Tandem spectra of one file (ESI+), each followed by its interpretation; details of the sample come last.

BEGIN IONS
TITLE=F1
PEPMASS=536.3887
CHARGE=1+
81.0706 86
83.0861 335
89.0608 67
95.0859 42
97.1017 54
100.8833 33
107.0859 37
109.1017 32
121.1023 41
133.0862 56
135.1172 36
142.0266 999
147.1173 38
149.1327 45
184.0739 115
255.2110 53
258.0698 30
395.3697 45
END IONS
C31H55NO4P+; most likely C31H54NO4P as [M+H]+. No structure assigned. Confidence 0.92. RT = 9.7 min.
Chance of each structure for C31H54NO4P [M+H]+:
0.22 CCC(C=CC(C)C1CCC2C3CC=C4CC(OP(=O)(O)OCCN)CCC4(C)C3CCC12C)C(C)C (in silico)
0.78 not listed
Peak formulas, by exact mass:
m/z 395.3697 C29H47+
m/z 255.2110 C19H27+
m/z 184.0739 C5H15NO4P+
m/z 149.1327 C11H17+
m/z 142.0266 C2H9NO4P+
m/z 121.1023 C9H13+
m/z 97.1017 C7H13+
m/z 95.0859 C7H11+
m/z 83.0861 C6H11+
m/z 81.0706 C6H9+

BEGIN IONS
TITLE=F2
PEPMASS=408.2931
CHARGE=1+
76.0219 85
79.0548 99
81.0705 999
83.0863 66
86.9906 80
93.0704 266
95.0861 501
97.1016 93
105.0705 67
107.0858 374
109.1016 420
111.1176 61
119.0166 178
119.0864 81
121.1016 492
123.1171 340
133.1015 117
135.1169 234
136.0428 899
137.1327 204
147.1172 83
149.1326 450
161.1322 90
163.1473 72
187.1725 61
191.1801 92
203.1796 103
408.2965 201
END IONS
C24H42NO2S+; most likely C24H41NO2S as [M+H]+. No structure assigned. Class: Prenol lipids. Confidence 0.96. RT = 9.8 min.
Chance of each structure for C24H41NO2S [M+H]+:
0.37 COC(=O)C(N)CSCC=C(C)CCC=C(C)CCC=C(C)CCC=C(C)C
0.04 COC(=O)C(CS)NCC=C(C)CCC=C(C)CCC=C(C)CCC=C(C)C
0.03 COC(=O)C(N)CSC(C=C(C)CCC=C(C)C)CC=C(C)CCC=C(C)C
0.56 not listed
Peak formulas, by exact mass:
m/z 408.2965 C24H42NO2S+ (precursor)
m/z 203.1796 C15H23+
m/z 191.1801 C14H23+
m/z 161.1322 C12H17+
m/z 149.1326 C11H17+
m/z 147.1172 C11H15+
m/z 137.1327 C10H17+
m/z 136.0428 C4H10NO2S+
m/z 135.1169 C10H15+
m/z 133.1015 C10H13+
m/z 123.1171 C9H15+
m/z 121.1016 C9H13+
m/z 119.0864 C9H11+
m/z 119.0166 C4H7O2S+
m/z 111.1176 C8H15+
m/z 109.1016 C8H13+
m/z 107.0858 C8H11+
m/z 105.0705 C8H9+
m/z 97.1016 C7H13+
m/z 95.0861 C7H11+
m/z 93.0704 C7H9+
m/z 86.9906 C3H3OS+
m/z 83.0863 C6H11+
m/z 81.0705 C6H9+
m/z 79.0548 C6H7+
m/z 76.0219 C2H6NS+

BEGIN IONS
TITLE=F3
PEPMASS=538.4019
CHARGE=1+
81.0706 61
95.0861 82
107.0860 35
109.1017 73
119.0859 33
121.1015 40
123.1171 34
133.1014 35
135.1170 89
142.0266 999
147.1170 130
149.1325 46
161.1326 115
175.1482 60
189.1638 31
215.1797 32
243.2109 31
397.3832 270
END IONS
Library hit: CCC(CCC(C)C1CCC2C3CC=C4CC(OP(=O)(O)OCCN)CCC4(C)C3CCC12C)C(C)C; C31H56NO4P; [M+H]+. RT = 9.9 min.
Peak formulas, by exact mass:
m/z 397.3832 C29H49+
m/z 243.2109 C18H27+
m/z 215.1797 C16H23+
m/z 189.1638 C14H21+
m/z 175.1482 C13H19+
m/z 161.1326 C12H17+
m/z 149.1325 C11H17+
m/z 147.1170 C11H15+
m/z 142.0266 C2H9NO4P+
m/z 135.1170 C10H15+
m/z 133.1014 C10H13+
m/z 123.1171 C9H15+
m/z 121.1015 C9H13+
m/z 119.0859 C9H11+
m/z 109.1017 C8H13+
m/z 107.0860 C8H11+
m/z 95.0861 C7H11+
m/z 81.0706 C6H9+

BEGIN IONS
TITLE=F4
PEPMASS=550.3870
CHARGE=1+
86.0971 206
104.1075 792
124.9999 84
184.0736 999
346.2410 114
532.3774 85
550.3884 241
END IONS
[M+H]+ of LPC 20:1, C28H56NO7P (rule-based lipid annotation). Double-bond position and branching are not determined. RT = 10.0 min.
Peak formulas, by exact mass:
m/z 550.3884 C28H57NO7P+ (precursor)
m/z 532.3774 C28H55NO6P+ (loss of H2O)
m/z 184.0736 C5H15NO4P+
m/z 124.9999 C2H6O4P+
m/z 104.1075 C5H14NO+
m/z 86.0971 C5H12N+

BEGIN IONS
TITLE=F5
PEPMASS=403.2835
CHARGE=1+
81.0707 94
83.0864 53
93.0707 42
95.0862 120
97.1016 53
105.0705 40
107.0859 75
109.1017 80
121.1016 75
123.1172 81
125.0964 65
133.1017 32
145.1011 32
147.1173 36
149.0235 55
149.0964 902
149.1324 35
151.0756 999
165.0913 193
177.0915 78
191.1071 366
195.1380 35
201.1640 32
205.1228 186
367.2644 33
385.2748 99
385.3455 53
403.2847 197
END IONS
The ion is C25H39O4+. Class: Prenol lipids. Confidence 1.00. RT = 10.1 min.
Peak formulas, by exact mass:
m/z 403.2847 C25H39O4+ (precursor)
m/z 385.2748 C25H37O3+ (loss of H2O)
m/z 205.1228 C13H17O2+
m/z 191.1071 C12H15O2+
m/z 177.0915 C11H13O2+
m/z 165.0913 C10H13O2+
m/z 151.0756 C9H11O2+
m/z 149.0964 C10H13O+
m/z 149.0235 C8H5O3+
m/z 125.0964 C8H13O+
m/z 123.1172 C9H15+
m/z 121.1016 C9H13+
m/z 109.1017 C8H13+
m/z 107.0859 C8H11+
m/z 105.0705 C8H9+
m/z 97.1016 C7H13+
m/z 95.0862 C7H11+
m/z 93.0707 C7H9+
m/z 83.0864 C6H11+
m/z 81.0707 C6H9+

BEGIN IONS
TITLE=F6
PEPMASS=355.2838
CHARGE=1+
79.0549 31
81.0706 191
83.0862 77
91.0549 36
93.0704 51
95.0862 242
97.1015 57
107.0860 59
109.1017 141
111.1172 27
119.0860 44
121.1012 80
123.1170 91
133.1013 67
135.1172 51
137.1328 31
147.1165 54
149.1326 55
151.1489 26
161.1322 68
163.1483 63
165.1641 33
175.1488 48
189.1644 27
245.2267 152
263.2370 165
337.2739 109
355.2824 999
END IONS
Lipid MG 18:2 (C21H38O4, [M+H]+), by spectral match. The chain is known only by its carbons and double bonds. Belongs to monoacylglycerol. RT = 10.2 min.
Peak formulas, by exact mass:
m/z 355.2824 C21H39O4+ (precursor)
m/z 337.2739 C21H37O3+ (loss of H2O)
m/z 263.2370 C18H31O+ (loss of C3H8O3)
m/z 245.2267 C18H29+
m/z 189.1644 C14H21+
m/z 175.1488 C13H19+
m/z 165.1641 C12H21+
m/z 163.1483 C12H19+
m/z 161.1322 C12H17+
m/z 151.1489 C11H19+
m/z 149.1326 C11H17+
m/z 147.1165 C11H15+
m/z 137.1328 C10H17+
m/z 135.1172 C10H15+
m/z 133.1013 C10H13+
m/z 123.1170 C9H15+
m/z 121.1012 C9H13+
m/z 119.0860 C9H11+
m/z 111.1172 C8H15+
m/z 109.1017 C8H13+
m/z 107.0860 C8H11+
m/z 97.1015 C7H13+
m/z 95.0862 C7H11+
m/z 93.0704 C7H9+
m/z 91.0549 C7H7+
m/z 83.0862 C6H11+
m/z 81.0706 C6H9+
m/z 79.0549 C6H7+

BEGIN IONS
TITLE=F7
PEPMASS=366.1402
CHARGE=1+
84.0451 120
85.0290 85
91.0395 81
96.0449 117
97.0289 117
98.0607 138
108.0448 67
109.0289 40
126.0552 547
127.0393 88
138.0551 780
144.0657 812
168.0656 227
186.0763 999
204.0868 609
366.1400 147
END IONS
The ion is C14H24NO10+. Class: Organooxygen compounds. Confidence 1.00. RT = 10.2 min.
Peak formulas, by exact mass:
m/z 366.1400 C14H24NO10+ (precursor)
m/z 204.0868 C8H14NO5+
m/z 186.0763 C8H12NO4+
m/z 168.0656 C8H10NO3+
m/z 144.0657 C6H10NO3+
m/z 138.0551 C7H8NO2+
m/z 127.0393 C6H7O3+
m/z 126.0552 C6H8NO2+
m/z 109.0289 C6H5O2+
m/z 108.0448 C6H6NO+
m/z 98.0607 C5H8NO+
m/z 97.0289 C5H5O2+
m/z 96.0449 C5H6NO+
m/z 91.0395 C3H7O3+
m/z 85.0290 C4H5O2+
m/z 84.0451 C4H6NO+

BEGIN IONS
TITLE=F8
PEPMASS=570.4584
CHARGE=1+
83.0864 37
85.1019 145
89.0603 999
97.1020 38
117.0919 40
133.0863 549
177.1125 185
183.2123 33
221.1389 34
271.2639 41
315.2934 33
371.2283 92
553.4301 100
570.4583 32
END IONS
Level 3: related to the [M+NH4]+ ion of Polidocanol, CCCCCCCCCCCCOCCOCCOCCOCCOCCOCCOCCOCCOCCO, with -CH2O (-30.0106 Da). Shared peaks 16, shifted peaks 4. So [M+NH4]+ of C29H60O9. Treat the relationship as a lead only. RT = 10.3 min.
Peak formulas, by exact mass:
m/z 570.4583 C29H64NO9+ (precursor)
m/z 553.4301 C29H61O9+ (loss of NH3)
m/z 371.2283 C16H35O9+
m/z 271.2639 C17H35O2+
m/z 221.1389 C10H21O5+
m/z 177.1125 C8H17O4+
m/z 133.0863 C6H13O3+
m/z 117.0919 C6H13O2+
m/z 97.1020 C7H13+
m/z 89.0603 C4H9O2+
m/z 85.1019 C6H13+
m/z 83.0864 C6H11+

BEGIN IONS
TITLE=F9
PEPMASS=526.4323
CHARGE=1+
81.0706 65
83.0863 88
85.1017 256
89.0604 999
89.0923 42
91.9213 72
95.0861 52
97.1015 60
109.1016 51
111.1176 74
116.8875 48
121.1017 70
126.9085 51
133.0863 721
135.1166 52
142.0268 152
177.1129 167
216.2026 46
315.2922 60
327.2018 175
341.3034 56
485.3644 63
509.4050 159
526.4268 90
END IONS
C27H60NO8+; most likely C27H56O8 as [M+NH4]+. No structure assigned. Class: Organooxygen compounds. Confidence 0.94. RT = 10.3 min.
Chance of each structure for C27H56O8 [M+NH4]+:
0.30 CCCCCCCCCCCCCOCCOCCOCCOCCOCCOCCOCCO
0.16 CC(C)CCCCCCCCCCOCCOCCOCCOCCOCCOCCOCCO
0.54 not listed
Peak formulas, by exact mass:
m/z 526.4268 C27H60NO8+ (precursor)
m/z 509.4050 C27H57O8+ (loss of NH3)
m/z 327.2018 C14H31O8+
m/z 142.0268 C6H6O4+•
m/z 135.1166 C10H15+
m/z 121.1017 C9H13+
m/z 111.1176 C8H15+
m/z 109.1016 C8H13+
m/z 97.1015 C7H13+
m/z 95.0861 C7H11+
m/z 85.1017 C6H13+
m/z 83.0863 C6H11+
m/z 81.0706 C6H9+

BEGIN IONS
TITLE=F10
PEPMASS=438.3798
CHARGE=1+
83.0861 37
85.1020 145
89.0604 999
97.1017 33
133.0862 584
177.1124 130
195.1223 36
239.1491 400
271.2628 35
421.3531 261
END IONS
C23H52NO6+; most likely C23H48O6 as [M+NH4]+. No structure assigned. Class: Organooxygen compounds. Confidence 0.98. RT = 10.3 min.
Chance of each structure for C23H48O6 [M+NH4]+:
0.30 2-[2-[2-[2-(2-tridecoxyethoxy)ethoxy]ethoxy]ethoxy]ethanol, CCCCCCCCCCCCCOCCOCCOCCOCCOCCO
0.70 not listed
Peak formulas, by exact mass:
m/z 421.3531 C23H49O6+ (loss of NH3)
m/z 239.1491 C10H23O6+
m/z 85.1020 C6H13+

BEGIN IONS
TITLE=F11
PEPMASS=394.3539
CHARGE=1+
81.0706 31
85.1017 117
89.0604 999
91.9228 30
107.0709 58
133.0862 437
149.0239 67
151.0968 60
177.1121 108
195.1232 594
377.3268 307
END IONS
C21H48NO5+; most likely C21H44O5 as [M+NH4]+. No structure assigned. Class: Organooxygen compounds. Confidence 0.95. RT = 10.3 min.
Chance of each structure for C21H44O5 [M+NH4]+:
0.13 2-[2-[2-(2-tridecoxyethoxy)ethoxy]ethoxy]ethanol, CCCCCCCCCCCCCOCCOCCOCCOCCO
0.06 2-[2-[2-(2-tridecan-7-yloxyethoxy)ethoxy]ethoxy]ethanol, CCCCCCC(CCCCCC)OCCOCCOCCOCCO
0.04 CCCCCCCCCCCC(C)OCCOCCOCCOCCO (in silico)
0.77 not listed
Peak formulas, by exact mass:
m/z 377.3268 C21H45O5+ (loss of NH3)
m/z 195.1232 C8H19O5+
m/z 151.0968 C6H15O4+
m/z 107.0709 C4H11O3+
m/z 85.1017 C6H13+

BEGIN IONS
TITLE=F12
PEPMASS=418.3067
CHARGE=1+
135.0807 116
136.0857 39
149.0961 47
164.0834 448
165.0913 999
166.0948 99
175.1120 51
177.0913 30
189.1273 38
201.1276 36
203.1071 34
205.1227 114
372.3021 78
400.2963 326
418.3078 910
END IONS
C24H40N3O3+ fits the precursor and fragments; [M+H]+ of C24H39N3O3. Structure not assigned. RT = 10.3 min.
Peak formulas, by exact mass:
m/z 418.3078 C24H40N3O3+ (precursor)
m/z 400.2963 C24H38N3O2+ (loss of H2O)
m/z 372.3021 C23H38N3O+ (loss of CH2O2)
m/z 205.1227 C13H17O2+
m/z 175.1120 C12H15O+
m/z 165.0913 C10H13O2+
m/z 164.0834 C10H12O2+•
m/z 149.0961 C10H13O+
m/z 135.0807 C9H11O+

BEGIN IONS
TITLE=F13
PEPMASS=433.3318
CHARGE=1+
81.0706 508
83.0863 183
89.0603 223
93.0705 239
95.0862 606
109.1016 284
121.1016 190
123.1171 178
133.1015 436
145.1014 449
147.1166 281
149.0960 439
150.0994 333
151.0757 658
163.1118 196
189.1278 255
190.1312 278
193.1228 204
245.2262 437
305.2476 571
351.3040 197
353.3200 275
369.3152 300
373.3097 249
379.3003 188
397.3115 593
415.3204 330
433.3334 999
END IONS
The ion is C27H45O4+. Confidence 0.93. RT = 10.4 min.
Peak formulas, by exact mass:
m/z 433.3334 C27H45O4+ (precursor)
m/z 415.3204 C27H43O3+ (loss of H2O)
m/z 397.3115 C27H41O2+ (loss of 2 H2O)
m/z 379.3003 C27H39O+ (loss of 3 H2O)
m/z 373.3097 C25H41O2+ (loss of C2H4O2)
m/z 369.3152 C26H41O+ (loss of CH2O2 + H2O)
m/z 353.3200 C26H41+ (loss of CH4O4)
m/z 351.3040 C26H39+ (loss of CH6O4)
m/z 305.2476 C20H33O2+
m/z 245.2262 C18H29+
m/z 193.1228 C12H17O2+
m/z 189.1278 C13H17O+
m/z 163.1118 C11H15O+
m/z 151.0757 C9H11O2+
m/z 149.0960 C10H13O+
m/z 147.1166 C11H15+
m/z 145.1014 C11H13+
m/z 133.1015 C10H13+
m/z 123.1171 C9H15+
m/z 121.1016 C9H13+
m/z 109.1016 C8H13+
m/z 95.0862 C7H11+
m/z 93.0705 C7H9+
m/z 83.0863 C6H11+
m/z 81.0706 C6H9+

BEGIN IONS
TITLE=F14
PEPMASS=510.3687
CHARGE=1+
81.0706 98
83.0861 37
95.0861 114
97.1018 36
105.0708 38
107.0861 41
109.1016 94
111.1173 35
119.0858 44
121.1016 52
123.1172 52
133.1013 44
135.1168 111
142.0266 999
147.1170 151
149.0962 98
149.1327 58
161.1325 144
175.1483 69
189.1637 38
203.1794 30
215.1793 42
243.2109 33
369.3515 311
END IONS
[M+H]+ of C29H52NO4P; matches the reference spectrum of CC(C)CCCC(C)C1CCC2C3CC=C4CC(OP(=O)(O)OCCN)CCC4(C)C3CCC12C. RT = 10.4 min.
Peak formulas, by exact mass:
m/z 369.3515 C27H45+ (*C1CCC2(C)C(=CCC3C2CCC2(C)C(C(C)CCCC(C)C)CCC32)C1)
m/z 243.2109 C18H27+
m/z 215.1793 C16H23+
m/z 203.1794 C15H23+
m/z 189.1637 C14H21+
m/z 175.1483 C13H19+
m/z 161.1325 C12H17+
m/z 149.1327 C11H17+
m/z 147.1170 C11H15+
m/z 142.0266 C2H9NO4P+
m/z 135.1168 C10H15+
m/z 133.1013 C10H13+
m/z 123.1172 C9H15+
m/z 121.1016 C9H13+
m/z 119.0858 C9H11+
m/z 111.1173 C8H15+
m/z 109.1016 C8H13+
m/z 107.0861 C8H11+
m/z 105.0708 C8H9+
m/z 97.1018 C7H13+
m/z 95.0861 C7H11+
m/z 83.0861 C6H11+
m/z 81.0706 C6H9+

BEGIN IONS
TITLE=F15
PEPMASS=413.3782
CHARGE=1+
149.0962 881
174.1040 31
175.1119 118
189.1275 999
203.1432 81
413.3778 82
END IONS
The ion is C29H49O+. Class: Prenol lipids. Confidence 1.00. RT = 10.4 min.
Peak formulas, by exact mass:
m/z 413.3778 C29H49O+ (precursor)
m/z 203.1432 C14H19O+
m/z 189.1275 C13H17O+
m/z 175.1119 C12H15O+
m/z 149.0962 C10H13O+

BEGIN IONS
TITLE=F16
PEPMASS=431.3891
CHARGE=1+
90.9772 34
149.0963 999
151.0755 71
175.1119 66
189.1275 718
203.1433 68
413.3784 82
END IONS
The ion is C29H51O2+. Class: Prenol lipids. Confidence 1.00. RT = 10.4 min.
Peak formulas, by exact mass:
m/z 413.3784 C29H49O+ (loss of H2O)
m/z 203.1433 C14H19O+
m/z 189.1275 C13H17O+
m/z 175.1119 C12H15O+
m/z 151.0755 C9H11O2+
m/z 149.0963 C10H13O+

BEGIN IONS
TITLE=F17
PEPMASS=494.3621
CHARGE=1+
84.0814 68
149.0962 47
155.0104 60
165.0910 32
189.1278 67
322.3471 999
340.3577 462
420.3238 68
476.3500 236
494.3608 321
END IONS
LPE O-20:1, C25H52NO6P, [M+H]+ (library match). Double-bond position and branching are not determined. Class: ether lysophosphatidylethanolamine. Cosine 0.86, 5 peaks. RT = 10.4 min.
Peak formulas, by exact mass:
m/z 494.3608 C25H53NO6P+ (precursor)
m/z 340.3577 C22H46NO+
m/z 322.3471 C22H44N+
m/z 155.0104 C3H8O5P+
m/z 84.0814 C5H10N+

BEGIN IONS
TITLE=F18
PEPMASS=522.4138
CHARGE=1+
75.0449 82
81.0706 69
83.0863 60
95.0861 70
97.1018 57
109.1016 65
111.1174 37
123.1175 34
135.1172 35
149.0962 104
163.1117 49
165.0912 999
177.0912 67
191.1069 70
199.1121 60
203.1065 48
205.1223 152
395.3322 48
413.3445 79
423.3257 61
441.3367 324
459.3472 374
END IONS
C31H56NO5+; most likely C31H52O5 as [M+NH4]+. No structure assigned. Class: Prenol lipids. Confidence 0.91. RT = 10.4 min.
Peak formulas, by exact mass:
m/z 459.3472 C29H47O4+ (loss of C2H9NO)
m/z 441.3367 C29H45O3+ (loss of C2H11NO2)
m/z 423.3257 C29H43O2+ (loss of C2H13NO3)
m/z 395.3322 C28H43O+
m/z 205.1223 C13H17O2+
m/z 203.1065 C13H15O2+
m/z 199.1121 C14H15O+
m/z 191.1069 C12H15O2+
m/z 177.0912 C11H13O2+
m/z 165.0912 C10H13O2+
m/z 163.1117 C11H15O+
m/z 149.0962 C10H13O+
m/z 109.1016 C8H13+
m/z 97.1018 C7H13+
m/z 95.0861 C7H11+
m/z 83.0863 C6H11+
m/z 81.0706 C6H9+
m/z 75.0449 C3H7O2+

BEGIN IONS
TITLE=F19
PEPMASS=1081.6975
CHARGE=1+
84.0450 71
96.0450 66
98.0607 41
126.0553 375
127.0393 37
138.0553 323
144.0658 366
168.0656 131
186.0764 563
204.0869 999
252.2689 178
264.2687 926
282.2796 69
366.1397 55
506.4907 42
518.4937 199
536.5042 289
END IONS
The ion is C54H101N2O19+. Class: Sphingolipids. Confidence 0.96. RT = 10.5 min.
Peak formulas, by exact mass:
m/z 518.4937 C34H64NO2+
m/z 366.1397 C14H24NO10+
m/z 282.2796 C18H36NO+
m/z 264.2687 C18H34N+
m/z 252.2689 C17H34N+
m/z 204.0869 C8H14NO5+
m/z 186.0764 C8H12NO4+
m/z 168.0656 C8H10NO3+
m/z 144.0658 C6H10NO3+
m/z 138.0553 C7H8NO2+
m/z 126.0553 C6H8NO2+
m/z 98.0607 C5H8NO+
m/z 96.0450 C5H6NO+
m/z 84.0450 C4H6NO+

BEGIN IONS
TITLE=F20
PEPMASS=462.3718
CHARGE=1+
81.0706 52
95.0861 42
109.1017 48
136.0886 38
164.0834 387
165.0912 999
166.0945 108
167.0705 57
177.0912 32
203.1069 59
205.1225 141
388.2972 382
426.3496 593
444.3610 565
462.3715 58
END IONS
Level 4: C25H53NO4P+. RT = 10.5 min.
Peak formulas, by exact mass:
m/z 462.3715 C25H53NO4P+ (precursor)
m/z 444.3610 C25H51NO3P+ (loss of H2O)
m/z 388.2972 C21H43NO3P+ (loss of C4H10O)
m/z 109.1017 C8H13+
m/z 95.0861 C7H11+
m/z 81.0706 C6H9+

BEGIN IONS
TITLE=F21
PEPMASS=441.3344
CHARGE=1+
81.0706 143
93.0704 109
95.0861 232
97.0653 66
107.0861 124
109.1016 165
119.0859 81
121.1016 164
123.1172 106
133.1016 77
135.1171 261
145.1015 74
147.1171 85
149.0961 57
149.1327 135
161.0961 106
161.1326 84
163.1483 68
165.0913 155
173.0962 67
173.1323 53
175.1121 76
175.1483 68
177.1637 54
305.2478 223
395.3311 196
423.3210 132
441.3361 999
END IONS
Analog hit: Obeticholic acid | CCC1C(O)C2C3CCC(C(C)CCC(=O)O)C3(C)CCC2C2(C)CCC(O)CC12 | [M+H-2H2O]+ | delta +56.0262 | +C3H4O. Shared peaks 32, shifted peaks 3. Ion formula C29H45O3+. The link is tentative. May be an in-source fragment of F18. RT = 10.5 min.
Peak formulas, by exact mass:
m/z 441.3361 C29H45O3+ (precursor)
m/z 177.1637 C13H21+
m/z 175.1483 C13H19+
m/z 175.1121 C12H15O+
m/z 173.1323 C13H17+
m/z 163.1483 C12H19+
m/z 161.1326 C12H17+
m/z 161.0961 C11H13O+
m/z 149.1327 C11H17+
m/z 149.0961 C10H13O+
m/z 147.1171 C11H15+
m/z 145.1015 C11H13+
m/z 135.1171 C10H15+
m/z 133.1016 C10H13+
m/z 123.1172 C9H15+
m/z 121.1016 C9H13+
m/z 119.0859 C9H11+
m/z 109.1016 C8H13+
m/z 107.0861 C8H11+
m/z 95.0861 C7H11+
m/z 93.0704 C7H9+
m/z 81.0706 C6H9+

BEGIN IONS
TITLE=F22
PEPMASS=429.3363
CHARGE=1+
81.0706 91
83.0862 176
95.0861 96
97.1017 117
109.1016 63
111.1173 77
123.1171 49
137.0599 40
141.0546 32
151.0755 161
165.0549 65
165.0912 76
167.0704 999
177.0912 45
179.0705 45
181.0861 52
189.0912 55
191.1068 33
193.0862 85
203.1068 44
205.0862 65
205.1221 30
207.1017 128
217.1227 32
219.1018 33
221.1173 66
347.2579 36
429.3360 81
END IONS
The ion is C28H45O3+. Class: Prenol lipids. Confidence 0.99. RT = 10.6 min.
Peak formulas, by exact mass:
m/z 429.3360 C28H45O3+ (precursor)
m/z 221.1173 C13H17O3+
m/z 207.1017 C12H15O3+
m/z 205.0862 C12H13O3+
m/z 203.1068 C13H15O2+
m/z 193.0862 C11H13O3+
m/z 189.0912 C12H13O2+
m/z 181.0861 C10H13O3+
m/z 179.0705 C10H11O3+
m/z 177.0912 C11H13O2+
m/z 167.0704 C9H11O3+
m/z 165.0912 C10H13O2+
m/z 165.0549 C9H9O3+
m/z 151.0755 C9H11O2+
m/z 123.1171 C9H15+
m/z 111.1173 C8H15+
m/z 109.1016 C8H13+
m/z 97.1017 C7H13+
m/z 95.0861 C7H11+
m/z 83.0862 C6H11+
m/z 81.0706 C6H9+

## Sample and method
Source: Mus musculus
Instrument: Q Exactive
Sample: material: feces; treatment: iron-deficient diet; health: healthy; time: day 75; extract: methanol-water (4:1); method: C18 reverse phase, positive ESI, Q Exactive
Dataset: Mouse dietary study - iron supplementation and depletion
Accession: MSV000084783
